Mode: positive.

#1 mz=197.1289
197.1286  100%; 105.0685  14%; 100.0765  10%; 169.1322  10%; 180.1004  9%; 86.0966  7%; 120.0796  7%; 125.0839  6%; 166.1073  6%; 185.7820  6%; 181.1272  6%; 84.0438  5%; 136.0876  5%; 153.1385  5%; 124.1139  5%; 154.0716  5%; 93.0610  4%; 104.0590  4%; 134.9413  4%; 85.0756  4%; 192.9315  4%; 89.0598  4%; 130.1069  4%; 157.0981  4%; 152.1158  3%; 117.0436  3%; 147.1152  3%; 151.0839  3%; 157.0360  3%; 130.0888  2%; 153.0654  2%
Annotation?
Tentative composition C10H17N2O2+. It comes off at 1.2 min.
Peak assignments: 197.1286 precursor; 180.1004 C10H14NO2+; 169.1322 C9H17N2O+; 157.0981 C7H13N2O2+; 153.1385 C9H17N2+; 153.0654 C7H9N2O2+; 120.0796 C8H10N+; 117.0436 C7H5N2+; 105.0685 C8H9+; 100.0765 C5H10NO+; 86.0966 C5H12N+; 85.0756 C4H9N2+; 84.0438 C4H6NO+

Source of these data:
Organism listed for the study: Escherichia coli
Mass spectrometer: maXis 4G
Preparation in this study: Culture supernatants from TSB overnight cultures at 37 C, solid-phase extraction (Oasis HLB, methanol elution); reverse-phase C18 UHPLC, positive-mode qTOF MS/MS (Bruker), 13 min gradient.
Material: culture supernatant
Extract: solid-phase extraction, methanol eluate
Medium: tryptic soy broth
Data set: AMG Bloom Attack
Tags: bacteria, cultures, bloom
Accession: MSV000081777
